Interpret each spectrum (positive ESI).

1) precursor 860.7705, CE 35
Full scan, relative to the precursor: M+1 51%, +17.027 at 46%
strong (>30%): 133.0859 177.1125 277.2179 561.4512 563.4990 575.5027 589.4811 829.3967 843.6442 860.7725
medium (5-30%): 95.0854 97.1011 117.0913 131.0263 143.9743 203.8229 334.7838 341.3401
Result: triacylglycerol; TG 51:3; C54H98O6; [M+NH4]+. tR 11.7 min.
Peak assignments: 95.0854: C7H11+ | 97.1011: C7H13+ | 117.0913: C6H13O2+ | 341.3401: C22H45O2+ | 561.4512: C35H61O5+ | 575.5027: C37H67O4+ | 589.4811: C37H65O5+ | 860.7725: C54H102NO6+ precursor

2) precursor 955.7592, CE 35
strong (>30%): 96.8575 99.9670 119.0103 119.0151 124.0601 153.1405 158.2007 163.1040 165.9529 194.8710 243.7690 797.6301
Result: No confident match or formula. tR 11.7 min.

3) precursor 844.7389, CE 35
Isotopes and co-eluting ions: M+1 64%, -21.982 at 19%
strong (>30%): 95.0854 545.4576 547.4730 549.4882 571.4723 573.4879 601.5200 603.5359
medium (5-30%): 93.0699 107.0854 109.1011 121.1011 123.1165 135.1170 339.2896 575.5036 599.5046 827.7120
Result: [M+NH4]+ of TG 50:4, C53H94O6 (rule-based lipid annotation). tR 11.7 min.
Peak assignments: 93.0699: C7H9+ | 95.0854: C7H11+ | 107.0854: C8H11+ | 109.1011: C8H13+ | 121.1011: C9H13+ | 123.1165: C9H15+ | 135.1170: C10H15+ | 339.2896: C21H39O3+ | 545.4576: C35H61O4+ | 547.4730: C35H63O4+ | 549.4882: C35H65O4+ | 571.4723: C37H63O4+ | 573.4879: C37H65O4+ | 575.5036: C37H67O4+ | 599.5046: C39H67O4+ | 601.5200: C39H69O4+ | 603.5359: C39H71O4+ | 827.7120: C53H95O6+

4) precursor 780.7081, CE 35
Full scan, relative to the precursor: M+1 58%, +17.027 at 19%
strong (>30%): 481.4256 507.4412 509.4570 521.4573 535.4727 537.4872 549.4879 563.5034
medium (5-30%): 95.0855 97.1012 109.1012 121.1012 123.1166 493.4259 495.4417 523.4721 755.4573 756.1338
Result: Level 3: TG 45:1 | C48H90O6 | [M+NH4]+. Sum composition; the individual chains are not resolved. tR 11.7 min.
Peak assignments: 95.0855: C7H11+ | 97.1012: C7H13+ | 109.1012: C8H13+ | 121.1012: C9H13+ | 123.1166: C9H15+ | 481.4256: C30H57O4+ | 493.4259: C31H57O4+ | 495.4417: C31H59O4+ | 507.4412: C32H59O4+ | 509.4570: C32H61O4+ | 521.4573: C33H61O4+ | 523.4721: C33H63O4+ | 535.4727: C34H63O4+ | 537.4872: C34H65O4+ | 549.4879: C35H65O4+ | 563.5034: C36H67O4+

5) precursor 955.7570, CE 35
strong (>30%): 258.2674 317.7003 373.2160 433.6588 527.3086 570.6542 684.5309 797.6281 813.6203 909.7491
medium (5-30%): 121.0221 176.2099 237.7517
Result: Unassigned. tR 11.8 min.

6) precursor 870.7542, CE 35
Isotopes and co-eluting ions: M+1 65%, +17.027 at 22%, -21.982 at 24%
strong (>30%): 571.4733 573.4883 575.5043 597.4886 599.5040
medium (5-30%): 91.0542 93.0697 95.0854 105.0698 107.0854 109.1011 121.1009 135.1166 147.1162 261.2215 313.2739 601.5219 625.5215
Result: Level 3: TG 52:5 | C55H96O6 | [M+NH4]+. tR 11.8 min.
Peak assignments: 91.0542: C7H7+ | 93.0697: C7H9+ | 95.0854: C7H11+ | 105.0698: C8H9+ | 107.0854: C8H11+ | 109.1011: C8H13+ | 121.1009: C9H13+ | 135.1166: C10H15+ | 147.1162: C11H15+ | 261.2215: C18H29O+ | 313.2739: C19H37O3+ | 571.4733: C37H63O4+ | 573.4883: C37H65O4+ | 575.5043: C37H67O4+ | 597.4886: C39H65O4+ | 599.5040: C39H67O4+

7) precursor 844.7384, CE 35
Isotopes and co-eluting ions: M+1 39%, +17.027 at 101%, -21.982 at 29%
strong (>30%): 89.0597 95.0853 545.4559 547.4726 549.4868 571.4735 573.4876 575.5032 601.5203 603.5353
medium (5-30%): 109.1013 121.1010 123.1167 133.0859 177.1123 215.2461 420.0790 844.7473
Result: [M+NH4]+ of TG 50:4, C53H94O6 (rule-based lipid annotation). tR 11.8 min.
Peak assignments: 95.0853: C7H11+ | 109.1013: C8H13+ | 121.1010: C9H13+ | 123.1167: C9H15+ | 545.4559: C35H61O4+ | 547.4726: C35H63O4+ | 549.4868: C35H65O4+ | 571.4735: C37H63O4+ | 573.4876: C37H65O4+ | 575.5032: C37H67O4+ | 601.5203: C39H69O4+ | 603.5353: C39H71O4+ | 844.7473: C53H98NO6+ precursor

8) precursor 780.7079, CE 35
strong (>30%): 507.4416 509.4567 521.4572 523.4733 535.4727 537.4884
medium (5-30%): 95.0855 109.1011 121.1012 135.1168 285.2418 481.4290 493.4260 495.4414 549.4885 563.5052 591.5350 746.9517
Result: [M+NH4]+ of TG 45:1, C48H90O6 (rule-based lipid annotation). tR 11.8 min.
Peak assignments: 95.0855: C7H11+ | 109.1011: C8H13+ | 121.1012: C9H13+ | 135.1168: C10H15+ | 285.2418: C17H33O3+ | 493.4260: C31H57O4+ | 495.4414: C31H59O4+ | 507.4416: C32H59O4+ | 509.4567: C32H61O4+ | 521.4572: C33H61O4+ | 523.4733: C33H63O4+ | 535.4727: C34H63O4+ | 537.4884: C34H65O4+ | 549.4885: C35H65O4+ | 563.5052: C36H67O4+ | 591.5350: C38H71O4+

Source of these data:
Organism: Homo sapiens
Mass spectrometer: Obitrap ID-X Tribrid
Time: 834 days post-mortem
Clinical group: deceased body donor
Method: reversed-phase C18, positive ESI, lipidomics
Decomposition stage: Skeletonised
Material: tibial bone
Title: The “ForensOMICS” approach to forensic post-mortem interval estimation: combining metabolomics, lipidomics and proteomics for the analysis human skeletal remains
